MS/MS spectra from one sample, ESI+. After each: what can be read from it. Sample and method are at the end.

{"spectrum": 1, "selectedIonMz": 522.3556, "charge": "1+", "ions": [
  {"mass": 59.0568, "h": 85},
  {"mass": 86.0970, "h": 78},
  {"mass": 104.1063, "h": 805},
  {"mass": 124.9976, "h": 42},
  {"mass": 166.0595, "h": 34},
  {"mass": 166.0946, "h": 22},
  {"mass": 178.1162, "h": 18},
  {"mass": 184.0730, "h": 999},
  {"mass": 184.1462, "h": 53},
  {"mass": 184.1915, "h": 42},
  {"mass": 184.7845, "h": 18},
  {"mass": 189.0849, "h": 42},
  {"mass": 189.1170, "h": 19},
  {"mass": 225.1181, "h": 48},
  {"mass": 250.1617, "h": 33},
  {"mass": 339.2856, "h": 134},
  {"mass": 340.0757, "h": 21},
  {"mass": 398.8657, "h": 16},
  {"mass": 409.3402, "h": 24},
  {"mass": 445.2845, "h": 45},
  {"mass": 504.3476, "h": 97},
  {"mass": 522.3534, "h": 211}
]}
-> Level 3: LPC 18:1 | C26H52NO7P | [M+H]+. Retention time: 100 s.
Peak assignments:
- 86.0970: C5H12N+
- 104.1063: C5H14NO+
- 184.0730: C5H15NO4P+
- 522.3534: precursor

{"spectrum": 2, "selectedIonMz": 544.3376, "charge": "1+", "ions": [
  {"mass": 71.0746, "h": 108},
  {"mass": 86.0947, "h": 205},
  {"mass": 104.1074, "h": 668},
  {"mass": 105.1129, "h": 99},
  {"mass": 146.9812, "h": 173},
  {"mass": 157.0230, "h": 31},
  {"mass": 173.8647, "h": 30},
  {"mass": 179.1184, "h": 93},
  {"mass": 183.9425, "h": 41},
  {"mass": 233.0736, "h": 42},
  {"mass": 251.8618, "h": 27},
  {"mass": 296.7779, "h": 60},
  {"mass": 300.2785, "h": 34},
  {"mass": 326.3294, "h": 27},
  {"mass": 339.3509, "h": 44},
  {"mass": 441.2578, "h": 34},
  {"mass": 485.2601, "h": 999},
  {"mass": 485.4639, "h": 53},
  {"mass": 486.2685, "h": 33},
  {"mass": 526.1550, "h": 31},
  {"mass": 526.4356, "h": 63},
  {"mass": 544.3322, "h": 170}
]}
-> Likely formula C26H52NO7P ([M+Na]+, ion C26H52NNaO7P+). Class: Glycerophospholipids. Confidence 0.95. Retention time: 101 s.
Peak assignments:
- 104.1074: C5H14NO+
- 146.9812: C2H5NaO4P+
- 485.2601: C23H43NaO7P+ (C3H9N lost)
- 544.3322: precursor

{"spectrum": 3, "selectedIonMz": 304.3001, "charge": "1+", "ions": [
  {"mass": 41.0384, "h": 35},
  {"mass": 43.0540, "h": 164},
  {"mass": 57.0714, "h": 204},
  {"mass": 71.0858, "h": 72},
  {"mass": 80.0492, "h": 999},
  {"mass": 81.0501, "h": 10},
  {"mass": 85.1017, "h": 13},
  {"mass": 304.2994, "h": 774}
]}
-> Cetylpyridinium, CCCCCCCCCCCCCCCC[n+]1ccccc1 or a close isomer (C21H38N, [M]+). Confidence 0.97. Retention time: 103 s.
Ranked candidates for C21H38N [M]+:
- Cetylpyridinium, CCCCCCCCCCCCCCCC[n+]1ccccc1 (0.97)
- none of these (0.03)
Peak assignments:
- 43.0540: C3H7+
- 71.0858: C5H11+
- 80.0492: C5H6N+
- 304.2994: precursor

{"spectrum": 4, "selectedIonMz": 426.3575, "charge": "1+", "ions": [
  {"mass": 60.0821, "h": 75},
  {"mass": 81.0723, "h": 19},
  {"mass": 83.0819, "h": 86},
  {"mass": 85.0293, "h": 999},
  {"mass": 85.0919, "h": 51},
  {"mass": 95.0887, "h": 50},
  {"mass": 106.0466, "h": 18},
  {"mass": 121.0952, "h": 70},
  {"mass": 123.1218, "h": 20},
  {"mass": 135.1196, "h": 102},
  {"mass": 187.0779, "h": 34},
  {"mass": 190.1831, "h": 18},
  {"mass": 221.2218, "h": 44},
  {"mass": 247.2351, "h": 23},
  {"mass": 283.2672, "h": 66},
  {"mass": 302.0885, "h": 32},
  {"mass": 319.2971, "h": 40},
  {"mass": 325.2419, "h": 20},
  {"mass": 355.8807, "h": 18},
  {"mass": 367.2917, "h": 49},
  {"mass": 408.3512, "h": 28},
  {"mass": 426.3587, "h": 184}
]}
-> The ion is C25H48NO4+. Class: Fatty Acyls. Confidence 1.00. Retention time: 104 s.
Peak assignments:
- 85.0293: C4H5O2+
- 319.2971: C22H39O+ (C3H9NO3 lost)
- 426.3587: precursor

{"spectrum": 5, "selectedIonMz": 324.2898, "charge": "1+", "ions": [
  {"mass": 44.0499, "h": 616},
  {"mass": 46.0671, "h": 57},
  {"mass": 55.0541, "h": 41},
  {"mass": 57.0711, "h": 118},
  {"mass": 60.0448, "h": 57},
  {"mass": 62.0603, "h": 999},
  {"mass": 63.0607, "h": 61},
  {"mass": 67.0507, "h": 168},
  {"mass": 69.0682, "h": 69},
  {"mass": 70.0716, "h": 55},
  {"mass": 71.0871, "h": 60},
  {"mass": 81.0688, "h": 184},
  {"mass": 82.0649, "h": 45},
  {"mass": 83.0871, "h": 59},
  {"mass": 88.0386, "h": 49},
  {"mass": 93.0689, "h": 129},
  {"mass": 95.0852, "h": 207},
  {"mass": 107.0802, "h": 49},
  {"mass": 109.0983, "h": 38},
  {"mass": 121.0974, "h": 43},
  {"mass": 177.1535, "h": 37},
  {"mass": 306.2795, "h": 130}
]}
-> N-acylethanolamine; NAE 18:2; C20H37NO2; [M+H]+. The chain is known only by its carbons and double bonds. Retention time: 112 s.
Peak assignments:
- 44.0499: C2H6N+
- 55.0541: C4H7+
- 60.0448: C2H6NO+
- 62.0603: C2H8NO+
- 81.0688: C6H9+
- 82.0649: C5H8N+
- 88.0386: C3H6NO2+
- 93.0689: C7H9+
- 95.0852: C7H11+
- 306.2795: C20H36NO+ (H2O lost)

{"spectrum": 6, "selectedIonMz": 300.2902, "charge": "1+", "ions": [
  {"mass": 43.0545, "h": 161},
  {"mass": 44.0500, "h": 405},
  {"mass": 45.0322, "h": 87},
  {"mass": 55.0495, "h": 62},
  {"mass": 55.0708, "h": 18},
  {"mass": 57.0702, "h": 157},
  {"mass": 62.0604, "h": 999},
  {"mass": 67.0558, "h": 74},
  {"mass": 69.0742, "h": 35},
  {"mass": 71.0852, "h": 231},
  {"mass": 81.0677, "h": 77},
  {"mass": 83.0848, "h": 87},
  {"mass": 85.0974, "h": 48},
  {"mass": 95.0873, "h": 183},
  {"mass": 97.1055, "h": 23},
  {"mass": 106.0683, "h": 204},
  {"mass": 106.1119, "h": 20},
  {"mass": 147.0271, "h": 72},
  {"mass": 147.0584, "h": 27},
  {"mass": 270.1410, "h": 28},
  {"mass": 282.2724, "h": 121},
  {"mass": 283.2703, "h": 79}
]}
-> Level 3: NAE 16:0 | C18H37NO2 | [M+H]+. The spectrum gives chain length, not branching or attachment site. Retention time: 135 s.
Peak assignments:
- 43.0545: C3H7+
- 44.0500: C2H6N+
- 57.0702: C4H9+
- 62.0604: C2H8NO+
- 71.0852: C5H11+
- 83.0848: C6H11+

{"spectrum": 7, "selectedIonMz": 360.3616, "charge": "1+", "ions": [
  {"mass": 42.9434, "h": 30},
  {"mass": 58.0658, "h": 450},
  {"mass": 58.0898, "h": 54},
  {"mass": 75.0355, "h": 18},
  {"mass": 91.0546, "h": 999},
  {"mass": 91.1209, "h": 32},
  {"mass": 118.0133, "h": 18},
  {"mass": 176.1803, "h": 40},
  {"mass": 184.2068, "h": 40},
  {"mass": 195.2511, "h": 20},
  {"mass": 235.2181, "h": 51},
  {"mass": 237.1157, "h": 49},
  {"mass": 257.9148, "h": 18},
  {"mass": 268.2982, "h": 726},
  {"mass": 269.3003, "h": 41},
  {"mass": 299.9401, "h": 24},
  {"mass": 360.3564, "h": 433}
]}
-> Cetalkonium, CCCCCCCCCCCCCCCC[N+](C)(C)Cc1ccccc1 or a close isomer (C25H46N, [M]+). Class: Benzene and substituted derivatives. Confidence 0.96. Retention time: 138 s.
Ranked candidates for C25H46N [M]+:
- Cetalkonium, CCCCCCCCCCCCCCCC[N+](C)(C)Cc1ccccc1 (0.96)
- none of these (0.04)
Peak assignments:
- 58.0658: C3H8N+
- 91.0546: C7H7+
- 268.2982: C18H38N+ (C7H8 lost)

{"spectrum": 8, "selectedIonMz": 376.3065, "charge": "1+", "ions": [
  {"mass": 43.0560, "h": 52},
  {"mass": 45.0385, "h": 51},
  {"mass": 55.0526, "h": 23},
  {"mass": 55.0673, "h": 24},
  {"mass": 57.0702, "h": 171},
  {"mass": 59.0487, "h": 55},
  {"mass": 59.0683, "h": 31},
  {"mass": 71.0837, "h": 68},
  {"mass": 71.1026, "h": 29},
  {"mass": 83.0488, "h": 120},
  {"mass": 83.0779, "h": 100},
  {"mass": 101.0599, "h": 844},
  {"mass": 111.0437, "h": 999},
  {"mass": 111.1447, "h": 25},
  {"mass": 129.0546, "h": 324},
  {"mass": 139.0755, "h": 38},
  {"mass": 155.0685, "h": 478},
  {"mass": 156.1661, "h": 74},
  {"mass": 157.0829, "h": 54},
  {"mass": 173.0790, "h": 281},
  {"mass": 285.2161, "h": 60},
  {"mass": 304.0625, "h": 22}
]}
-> Likely formula C20H38O5 ([M+NH4]+, ion C20H42NO5+). Confidence 0.97. Retention time: 143 s.
Ranked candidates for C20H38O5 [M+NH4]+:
- 6-O-(2-butoxyethyl) 1-O-octyl hexanedioate, CCCCCCCCOC(=O)CCCCC(=O)OCCOCCCC (0.06)
- 6-(2-dodecoxyethoxy)-6-oxohexanoic acid, CCCCCCCCCCCCOCCOC(=O)CCCCC(=O)O (0.04)
- none of these (0.90)
Peak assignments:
- 57.0702: C4H9+
- 59.0487: C3H7O+
- 83.0488: C5H7O+
- 101.0599: C5H9O2+
- 111.0437: C6H7O2+
- 129.0546: C6H9O3+

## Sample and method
Organism or sample type: Canis lupus familiaris
Method: LC-QTOF CSH column, positive mode, MS/MS
Material: colon contents (pooled)
Study: Metabolomics Workbench ST000328 - GNPS - Primary metabolites at different points along dog gastrointestinal tract (CSH chromatography)
